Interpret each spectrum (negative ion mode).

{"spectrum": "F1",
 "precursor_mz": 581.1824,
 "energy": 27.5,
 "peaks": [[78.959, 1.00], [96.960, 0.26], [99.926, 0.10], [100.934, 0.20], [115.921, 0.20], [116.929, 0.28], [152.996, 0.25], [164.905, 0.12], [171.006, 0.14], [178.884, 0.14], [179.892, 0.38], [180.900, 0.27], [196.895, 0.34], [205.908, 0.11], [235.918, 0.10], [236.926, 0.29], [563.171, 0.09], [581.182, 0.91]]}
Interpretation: No annotation.

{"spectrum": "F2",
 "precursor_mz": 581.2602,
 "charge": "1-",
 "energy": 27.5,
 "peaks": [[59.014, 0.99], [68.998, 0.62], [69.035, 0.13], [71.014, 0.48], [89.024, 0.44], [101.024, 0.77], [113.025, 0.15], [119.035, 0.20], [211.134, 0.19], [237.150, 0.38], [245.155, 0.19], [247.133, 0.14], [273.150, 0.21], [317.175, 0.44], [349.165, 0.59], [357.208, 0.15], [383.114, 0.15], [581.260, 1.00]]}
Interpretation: Likely formula C29H42O12 ([M-H]-, ion C29H41O12-). (p = 0.99).
Peak formulas, by exact mass: 59.014 C2H3O2-; 68.998 C3HO2-; 69.035 C4H5O-; 71.014 C3H3O2-; 89.024 C3H5O3-; 101.024 C4H5O3-; 113.025 C5H5O3-; 119.035 C4H7O4-; 211.134 C12H19O3-; 237.150 C14H21O3-; 245.155 C16H21O2-; 273.150 C17H21O3-; 357.208 C22H29O4-; 581.260 C29H41O12- (precursor)

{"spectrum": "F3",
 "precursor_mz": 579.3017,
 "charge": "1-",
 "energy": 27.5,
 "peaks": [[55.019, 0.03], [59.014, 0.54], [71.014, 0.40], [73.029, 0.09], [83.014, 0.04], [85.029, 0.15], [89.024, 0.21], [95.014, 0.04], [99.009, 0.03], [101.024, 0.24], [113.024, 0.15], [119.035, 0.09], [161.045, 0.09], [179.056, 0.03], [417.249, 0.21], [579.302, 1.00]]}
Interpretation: Likely formula C27H48O13 ([M-H]-, ion C27H47O13-). (p = 0.98).
Peak formulas, by exact mass: 55.019 C3H3O-; 59.014 C2H3O2-; 71.014 C3H3O2-; 73.029 C3H5O2-; 83.014 C4H3O2-; 85.029 C4H5O2-; 89.024 C3H5O3-; 95.014 C5H3O2-; 99.009 C4H3O3-; 101.024 C4H5O3-; 113.024 C5H5O3-; 119.035 C4H7O4-; 161.045 C6H9O5-; 179.056 C6H11O6-; 417.249 C21H37O8-; 579.302 C27H47O13- (precursor)

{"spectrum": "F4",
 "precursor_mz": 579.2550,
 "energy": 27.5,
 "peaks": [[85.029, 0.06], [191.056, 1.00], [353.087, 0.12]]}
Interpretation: Unknown.

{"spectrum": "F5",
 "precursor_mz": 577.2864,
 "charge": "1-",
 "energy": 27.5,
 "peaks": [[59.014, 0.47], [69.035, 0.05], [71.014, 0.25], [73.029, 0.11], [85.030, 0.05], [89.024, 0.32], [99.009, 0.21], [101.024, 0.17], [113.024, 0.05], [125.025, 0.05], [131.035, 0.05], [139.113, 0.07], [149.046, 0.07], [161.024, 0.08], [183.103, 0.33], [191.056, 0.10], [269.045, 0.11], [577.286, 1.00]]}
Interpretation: Composition C27H45O13-; not identified further. Likely class: Prenol lipids. (p = 1.00).
Peak formulas, by exact mass: 59.014 C2H3O2-; 69.035 C4H5O-; 71.014 C3H3O2-; 73.029 C3H5O2-; 85.030 C4H5O2-; 89.024 C3H5O3-; 99.009 C4H3O3-; 101.024 C4H5O3-; 113.024 C5H5O3-; 125.025 C6H5O3-; 131.035 C5H7O4-; 139.113 C9H15O-; 149.046 C5H9O5-; 161.024 C9H5O3-; 183.103 C10H15O3-; 191.056 C7H11O6-; 269.045 C15H9O5-; 577.286 C27H45O13- (precursor)

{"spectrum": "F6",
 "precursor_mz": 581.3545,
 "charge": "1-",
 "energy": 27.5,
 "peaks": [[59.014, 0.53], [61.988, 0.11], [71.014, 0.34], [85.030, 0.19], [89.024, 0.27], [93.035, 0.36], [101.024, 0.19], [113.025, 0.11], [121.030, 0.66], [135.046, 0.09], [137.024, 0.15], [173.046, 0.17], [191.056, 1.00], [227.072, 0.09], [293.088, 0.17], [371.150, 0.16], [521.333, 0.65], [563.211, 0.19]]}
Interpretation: Composition C28H53O12-; not identified further. (p = 0.94).
Peak formulas, by exact mass: 59.014 C2H3O2-; 71.014 C3H3O2-; 85.030 C4H5O2-; 89.024 C3H5O3-; 93.035 C6H5O-; 101.024 C4H5O3-; 113.025 C5H5O3-; 121.030 C7H5O2-; 135.046 C8H7O2-; 137.024 C7H5O3-; 173.046 C7H9O5-; 191.056 C7H11O6-; 227.072 C14H11O3-; 293.088 C11H17O9-; 521.333 C26H49O10-

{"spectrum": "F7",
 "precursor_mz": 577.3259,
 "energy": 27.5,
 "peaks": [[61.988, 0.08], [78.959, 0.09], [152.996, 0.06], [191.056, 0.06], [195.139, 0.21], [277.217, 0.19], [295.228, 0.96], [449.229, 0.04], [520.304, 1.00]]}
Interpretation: No annotation.

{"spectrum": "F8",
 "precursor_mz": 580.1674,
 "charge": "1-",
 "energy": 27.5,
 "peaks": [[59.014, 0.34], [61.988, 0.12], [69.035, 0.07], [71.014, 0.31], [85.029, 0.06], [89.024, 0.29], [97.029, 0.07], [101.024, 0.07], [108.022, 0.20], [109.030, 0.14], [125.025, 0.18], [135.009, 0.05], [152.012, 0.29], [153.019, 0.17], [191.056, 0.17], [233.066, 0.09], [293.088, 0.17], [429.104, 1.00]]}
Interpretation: Best ion formula, uncertain: C26H30NO14-. (p = 0.81).
Peak formulas, by exact mass: 59.014 C2H3O2-; 69.035 C4H5O-; 71.014 C3H3O2-; 85.029 C4H5O2-; 89.024 C3H5O3-; 97.029 C5H5O2-; 101.024 C4H5O3-; 108.022 C6H4O2-•; 109.030 C6H5O2-; 125.025 C6H5O3-; 152.012 C7H4O4-•; 153.019 C7H5O4-; 191.056 C7H11O6-; 293.088 C11H17O9-; 429.104 C18H21O12-

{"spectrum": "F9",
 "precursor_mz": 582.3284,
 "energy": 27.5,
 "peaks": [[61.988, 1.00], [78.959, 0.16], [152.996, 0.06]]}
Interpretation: Unassigned.

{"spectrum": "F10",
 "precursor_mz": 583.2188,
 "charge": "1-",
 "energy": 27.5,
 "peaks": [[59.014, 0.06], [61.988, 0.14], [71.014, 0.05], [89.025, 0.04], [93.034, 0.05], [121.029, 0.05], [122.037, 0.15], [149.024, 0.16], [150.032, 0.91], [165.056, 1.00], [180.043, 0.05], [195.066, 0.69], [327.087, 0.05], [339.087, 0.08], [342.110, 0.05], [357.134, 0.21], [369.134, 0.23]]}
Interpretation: Composition C31H35O11-; not identified further. (p = 1.00).
Peak formulas, by exact mass: 59.014 C2H3O2-; 71.014 C3H3O2-; 89.025 C3H5O3-; 93.034 C6H5O-; 121.029 C7H5O2-; 122.037 C7H6O2-•; 149.024 C8H5O3-; 150.032 C8H6O3-•; 165.056 C9H9O3-; 195.066 C10H11O4-; 357.134 C20H21O6-; 369.134 C21H21O6-

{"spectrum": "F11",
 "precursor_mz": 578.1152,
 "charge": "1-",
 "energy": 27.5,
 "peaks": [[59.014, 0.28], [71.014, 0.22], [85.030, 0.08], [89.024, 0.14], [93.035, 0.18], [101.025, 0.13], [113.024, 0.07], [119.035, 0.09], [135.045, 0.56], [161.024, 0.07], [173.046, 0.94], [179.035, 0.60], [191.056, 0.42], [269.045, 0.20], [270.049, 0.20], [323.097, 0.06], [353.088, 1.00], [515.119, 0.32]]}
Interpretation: C25H24NO15- fits the precursor and fragments; [M-H]- of C25H25NO15. Structure not assigned.
Peak formulas, by exact mass: 59.014 C2H3O2-; 71.014 C3H3O2-; 85.030 C4H5O2-; 89.024 C3H5O3-; 93.035 C6H5O-; 101.025 C4H5O3-; 113.024 C5H5O3-; 119.035 C4H7O4-; 135.045 C8H7O2-; 161.024 C9H5O3-; 173.046 C7H9O5-; 179.035 C9H7O4-; 191.056 C7H11O6-; 269.045 C15H9O5-; 353.088 C16H17O9-

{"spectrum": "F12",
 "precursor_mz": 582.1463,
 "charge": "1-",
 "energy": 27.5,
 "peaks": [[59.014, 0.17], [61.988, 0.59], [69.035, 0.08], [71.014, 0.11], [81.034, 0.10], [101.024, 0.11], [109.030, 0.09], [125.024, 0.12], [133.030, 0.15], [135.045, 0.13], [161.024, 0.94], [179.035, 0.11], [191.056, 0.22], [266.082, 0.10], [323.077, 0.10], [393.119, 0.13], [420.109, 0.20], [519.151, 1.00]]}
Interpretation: Level 4: C25H28NO15-.
Peak formulas, by exact mass: 59.014 C2H3O2-; 69.035 C4H5O-; 71.014 C3H3O2-; 81.034 C5H5O-; 101.024 C4H5O3-; 109.030 C6H5O2-; 125.024 C6H5O3-; 133.030 C8H5O2-; 135.045 C8H7O2-; 161.024 C9H5O3-; 179.035 C9H7O4-; 191.056 C7H11O6-; 266.082 C16H12NO3-; 323.077 C15H15O8-; 393.119 C19H21O9-; 420.109 C23H18NO7-

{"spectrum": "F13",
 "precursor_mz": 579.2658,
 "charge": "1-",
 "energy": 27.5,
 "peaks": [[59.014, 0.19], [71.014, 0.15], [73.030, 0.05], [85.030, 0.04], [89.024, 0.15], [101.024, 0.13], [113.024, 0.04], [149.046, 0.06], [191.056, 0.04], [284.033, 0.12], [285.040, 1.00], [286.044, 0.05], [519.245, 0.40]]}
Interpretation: Likely formula C24H40O12 ([M+CH3COO]-, ion C26H43O14-). (p = 0.92).
Peak formulas, by exact mass: 59.014 C2H3O2-; 71.014 C3H3O2-; 73.030 C3H5O2-; 85.030 C4H5O2-; 89.024 C3H5O3-; 101.024 C4H5O3-; 113.024 C5H5O3-; 149.046 C5H9O5-; 191.056 C7H11O6-; 284.033 C15H8O6-•; 285.040 C15H9O6-; 519.245 C24H39O12-

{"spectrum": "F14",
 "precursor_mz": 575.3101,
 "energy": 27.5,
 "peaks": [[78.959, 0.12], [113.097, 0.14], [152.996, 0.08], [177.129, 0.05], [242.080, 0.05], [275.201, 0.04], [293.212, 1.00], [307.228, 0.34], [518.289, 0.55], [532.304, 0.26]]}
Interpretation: Unknown.

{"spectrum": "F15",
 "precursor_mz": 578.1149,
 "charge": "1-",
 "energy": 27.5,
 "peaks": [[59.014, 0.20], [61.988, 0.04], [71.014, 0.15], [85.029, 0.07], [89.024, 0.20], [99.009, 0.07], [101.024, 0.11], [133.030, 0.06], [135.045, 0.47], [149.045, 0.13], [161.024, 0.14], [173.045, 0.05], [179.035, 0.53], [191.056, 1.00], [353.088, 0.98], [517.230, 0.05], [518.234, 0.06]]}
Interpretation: Best formula C25H25NO15 as [M-H]-; not identified further.
Peak formulas, by exact mass: 59.014 C2H3O2-; 71.014 C3H3O2-; 85.029 C4H5O2-; 89.024 C3H5O3-; 99.009 C4H3O3-; 101.024 C4H5O3-; 133.030 C8H5O2-; 135.045 C8H7O2-; 149.045 C5H9O5-; 161.024 C9H5O3-; 173.045 C7H9O5-; 179.035 C9H7O4-; 191.056 C7H11O6-; 353.088 C16H17O9-

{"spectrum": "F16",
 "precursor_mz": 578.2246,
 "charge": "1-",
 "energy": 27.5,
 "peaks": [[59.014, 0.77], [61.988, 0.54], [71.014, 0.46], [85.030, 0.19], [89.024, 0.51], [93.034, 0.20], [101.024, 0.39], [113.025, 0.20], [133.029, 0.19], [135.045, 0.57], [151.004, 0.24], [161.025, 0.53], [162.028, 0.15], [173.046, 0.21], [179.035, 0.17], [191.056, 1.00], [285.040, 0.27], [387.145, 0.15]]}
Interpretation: Best ion formula, uncertain: C28H36NO12-. (p = 0.90).
Peak formulas, by exact mass: 59.014 C2H3O2-; 71.014 C3H3O2-; 85.030 C4H5O2-; 89.024 C3H5O3-; 93.034 C6H5O-; 101.024 C4H5O3-; 113.025 C5H5O3-; 133.029 C8H5O2-; 135.045 C8H7O2-; 161.025 C9H5O3-; 173.046 C7H9O5-; 179.035 C9H7O4-; 191.056 C7H11O6-; 285.040 C15H9O6-; 387.145 C21H23O7-

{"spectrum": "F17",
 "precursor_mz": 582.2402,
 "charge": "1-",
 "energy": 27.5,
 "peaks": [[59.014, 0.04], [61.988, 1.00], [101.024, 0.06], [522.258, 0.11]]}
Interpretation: Precursor ion composition C24H40NO15-; no structure assigned.
Peak formulas, by exact mass: 59.014 C2H3O2-; 101.024 C4H5O3-

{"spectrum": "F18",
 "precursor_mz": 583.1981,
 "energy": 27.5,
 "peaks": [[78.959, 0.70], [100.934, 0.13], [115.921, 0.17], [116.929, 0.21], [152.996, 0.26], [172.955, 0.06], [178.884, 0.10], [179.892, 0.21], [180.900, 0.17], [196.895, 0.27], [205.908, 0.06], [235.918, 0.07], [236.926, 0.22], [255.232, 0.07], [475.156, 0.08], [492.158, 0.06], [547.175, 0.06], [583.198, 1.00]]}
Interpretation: Unassigned.

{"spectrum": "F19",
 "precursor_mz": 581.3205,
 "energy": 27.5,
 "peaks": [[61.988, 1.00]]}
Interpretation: Unassigned.

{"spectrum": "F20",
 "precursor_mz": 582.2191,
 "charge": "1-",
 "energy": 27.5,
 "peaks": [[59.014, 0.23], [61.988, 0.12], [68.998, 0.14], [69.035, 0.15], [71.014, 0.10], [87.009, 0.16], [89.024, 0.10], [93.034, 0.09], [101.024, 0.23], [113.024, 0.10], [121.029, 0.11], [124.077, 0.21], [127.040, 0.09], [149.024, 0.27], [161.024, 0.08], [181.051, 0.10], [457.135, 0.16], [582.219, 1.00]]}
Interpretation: Composition C27H36NO13-; not identified further. (p = 0.91).
Peak formulas, by exact mass: 59.014 C2H3O2-; 68.998 C3HO2-; 69.035 C4H5O-; 71.014 C3H3O2-; 87.009 C3H3O3-; 89.024 C3H5O3-; 93.034 C6H5O-; 101.024 C4H5O3-; 113.024 C5H5O3-; 121.029 C7H5O2-; 124.077 C7H10NO-; 127.040 C6H7O3-; 149.024 C8H5O3-; 161.024 C9H5O3-; 181.051 C9H9O4-; 457.135 C20H25O12-; 582.219 C27H36NO13- (precursor)

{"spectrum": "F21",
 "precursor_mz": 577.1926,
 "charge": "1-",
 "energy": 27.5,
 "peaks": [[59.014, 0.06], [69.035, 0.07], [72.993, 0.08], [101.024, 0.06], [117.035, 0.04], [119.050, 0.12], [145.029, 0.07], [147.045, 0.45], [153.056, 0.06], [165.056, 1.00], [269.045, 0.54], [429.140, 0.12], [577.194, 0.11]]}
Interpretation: Likely formula C28H34O13 ([M-H]-, ion C28H33O13-). (p = 0.95).
Peak formulas, by exact mass: 59.014 C2H3O2-; 69.035 C4H5O-; 72.993 C2HO3-; 101.024 C4H5O3-; 117.035 C8H5O-; 119.050 C8H7O-; 145.029 C9H5O2-; 147.045 C9H7O2-; 153.056 C8H9O3-; 165.056 C9H9O3-; 269.045 C15H9O5-; 577.194 C28H33O13- (precursor)

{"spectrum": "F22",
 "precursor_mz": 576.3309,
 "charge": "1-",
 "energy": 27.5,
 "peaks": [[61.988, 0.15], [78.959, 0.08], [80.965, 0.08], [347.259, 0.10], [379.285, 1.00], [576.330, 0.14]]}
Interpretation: Composition C28H51NO9P-; not identified further. Likely class: Glycerophospholipids. (p = 0.92).
Peak formulas, by exact mass: 78.959 O3P-; 347.259 C22H35O3-; 379.285 C23H39O4-; 576.330 C28H51NO9P- (precursor)

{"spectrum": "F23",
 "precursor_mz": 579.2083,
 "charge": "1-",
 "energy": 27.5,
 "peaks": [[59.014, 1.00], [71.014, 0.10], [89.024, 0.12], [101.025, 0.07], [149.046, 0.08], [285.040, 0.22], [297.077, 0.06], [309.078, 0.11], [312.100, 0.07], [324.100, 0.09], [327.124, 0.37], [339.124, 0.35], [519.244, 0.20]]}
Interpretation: Composition C28H35O13-; not identified further. (p = 0.99).
Peak formulas, by exact mass: 59.014 C2H3O2-; 71.014 C3H3O2-; 89.024 C3H5O3-; 101.025 C4H5O3-; 149.046 C5H9O5-; 285.040 C15H9O6-; 297.077 C17H13O5-; 309.078 C18H13O5-; 327.124 C19H19O5-; 339.124 C20H19O5-

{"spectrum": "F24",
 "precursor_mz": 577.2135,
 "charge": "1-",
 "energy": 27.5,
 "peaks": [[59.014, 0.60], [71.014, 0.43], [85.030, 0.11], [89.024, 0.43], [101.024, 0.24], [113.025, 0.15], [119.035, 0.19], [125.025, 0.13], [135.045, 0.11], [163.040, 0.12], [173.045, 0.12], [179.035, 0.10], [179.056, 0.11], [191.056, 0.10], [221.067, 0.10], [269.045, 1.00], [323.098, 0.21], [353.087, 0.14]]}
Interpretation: Composition C25H37O15-; not identified further. (p = 0.99).
Peak formulas, by exact mass: 59.014 C2H3O2-; 71.014 C3H3O2-; 85.030 C4H5O2-; 89.024 C3H5O3-; 101.024 C4H5O3-; 113.025 C5H5O3-; 119.035 C4H7O4-; 125.025 C6H5O3-; 135.045 C8H7O2-; 163.040 C9H7O3-; 173.045 C7H9O5-; 179.035 C9H7O4-; 179.056 C6H11O6-; 191.056 C7H11O6-; 221.067 C8H13O7-; 269.045 C15H9O5-; 323.098 C12H19O10-

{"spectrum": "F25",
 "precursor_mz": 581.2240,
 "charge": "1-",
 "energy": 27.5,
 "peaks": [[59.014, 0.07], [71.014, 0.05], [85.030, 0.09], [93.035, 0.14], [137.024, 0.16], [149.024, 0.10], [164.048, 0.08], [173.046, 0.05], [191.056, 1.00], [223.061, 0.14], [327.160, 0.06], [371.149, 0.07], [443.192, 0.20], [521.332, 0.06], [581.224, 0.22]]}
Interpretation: Composition C28H37O13-; not identified further. (p = 0.99).
Peak formulas, by exact mass: 59.014 C2H3O2-; 71.014 C3H3O2-; 85.030 C4H5O2-; 93.035 C6H5O-; 137.024 C7H5O3-; 149.024 C8H5O3-; 173.046 C7H9O5-; 191.056 C7H11O6-; 223.061 C11H11O5-; 327.160 C20H23O4-; 443.192 C21H31O10-; 581.224 C28H37O13- (precursor)

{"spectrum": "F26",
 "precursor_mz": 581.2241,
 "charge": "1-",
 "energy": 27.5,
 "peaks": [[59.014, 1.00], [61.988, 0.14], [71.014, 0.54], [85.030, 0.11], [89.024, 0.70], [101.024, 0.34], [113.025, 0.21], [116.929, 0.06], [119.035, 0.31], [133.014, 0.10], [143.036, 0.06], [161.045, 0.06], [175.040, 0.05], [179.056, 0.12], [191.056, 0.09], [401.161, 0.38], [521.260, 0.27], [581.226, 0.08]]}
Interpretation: Composition C28H37O13-; not identified further. (p = 1.00).
Peak formulas, by exact mass: 59.014 C2H3O2-; 71.014 C3H3O2-; 85.030 C4H5O2-; 89.024 C3H5O3-; 101.024 C4H5O3-; 113.025 C5H5O3-; 119.035 C4H7O4-; 133.014 C4H5O5-; 143.036 C6H7O4-; 161.045 C6H9O5-; 175.040 C10H7O3-; 179.056 C6H11O6-; 191.056 C7H11O6-; 401.161 C22H25O7-; 581.226 C28H37O13- (precursor)

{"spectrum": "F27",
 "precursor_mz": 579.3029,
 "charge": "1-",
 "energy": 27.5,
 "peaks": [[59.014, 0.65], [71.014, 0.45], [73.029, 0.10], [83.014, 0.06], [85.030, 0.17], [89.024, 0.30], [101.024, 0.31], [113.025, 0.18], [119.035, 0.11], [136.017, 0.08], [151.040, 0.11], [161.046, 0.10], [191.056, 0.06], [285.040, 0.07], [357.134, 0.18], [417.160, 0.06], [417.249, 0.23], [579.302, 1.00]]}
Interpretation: Likely formula C27H48O13 ([M-H]-, ion C27H47O13-). (p = 0.96).
Peak formulas, by exact mass: 59.014 C2H3O2-; 71.014 C3H3O2-; 73.029 C3H5O2-; 83.014 C4H3O2-; 85.030 C4H5O2-; 89.024 C3H5O3-; 101.024 C4H5O3-; 113.025 C5H5O3-; 119.035 C4H7O4-; 136.017 C7H4O3-•; 151.040 C8H7O3-; 161.046 C6H9O5-; 191.056 C7H11O6-; 285.040 C15H9O6-; 579.302 C27H47O13- (precursor)

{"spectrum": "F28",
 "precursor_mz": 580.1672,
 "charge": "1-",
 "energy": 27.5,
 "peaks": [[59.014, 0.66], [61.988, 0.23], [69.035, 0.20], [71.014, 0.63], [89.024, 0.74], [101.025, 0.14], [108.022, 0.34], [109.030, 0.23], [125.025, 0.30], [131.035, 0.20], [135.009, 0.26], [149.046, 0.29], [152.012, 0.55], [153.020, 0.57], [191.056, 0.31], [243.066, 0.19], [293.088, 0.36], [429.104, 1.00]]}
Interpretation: Best ion formula, uncertain: C26H30NO14-. (p = 0.81).
Peak formulas, by exact mass: 59.014 C2H3O2-; 69.035 C4H5O-; 71.014 C3H3O2-; 89.024 C3H5O3-; 101.025 C4H5O3-; 108.022 C6H4O2-•; 109.030 C6H5O2-; 125.025 C6H5O3-; 131.035 C5H7O4-; 149.046 C5H9O5-; 152.012 C7H4O4-•; 153.020 C7H5O4-; 191.056 C7H11O6-; 243.066 C14H11O4-; 293.088 C11H17O9-; 429.104 C18H21O12-

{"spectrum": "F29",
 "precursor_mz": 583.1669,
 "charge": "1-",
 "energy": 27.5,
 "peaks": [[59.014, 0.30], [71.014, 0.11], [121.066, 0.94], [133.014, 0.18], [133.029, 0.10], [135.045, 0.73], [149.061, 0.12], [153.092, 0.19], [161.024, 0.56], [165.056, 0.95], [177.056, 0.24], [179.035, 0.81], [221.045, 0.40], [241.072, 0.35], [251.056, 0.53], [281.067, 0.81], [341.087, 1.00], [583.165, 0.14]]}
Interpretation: Composition C26H31O15-; not identified further. (p = 1.00).
Peak formulas, by exact mass: 59.014 C2H3O2-; 71.014 C3H3O2-; 121.066 C8H9O-; 133.014 C4H5O5-; 133.029 C8H5O2-; 135.045 C8H7O2-; 149.061 C9H9O2-; 153.092 C9H13O2-; 161.024 C9H5O3-; 165.056 C9H9O3-; 177.056 C10H9O3-; 179.035 C9H7O4-; 221.045 C11H9O5-; 241.072 C11H13O6-; 251.056 C12H11O6-; 281.067 C13H13O7-; 341.087 C15H17O9-; 583.165 C26H31O15- (precursor)
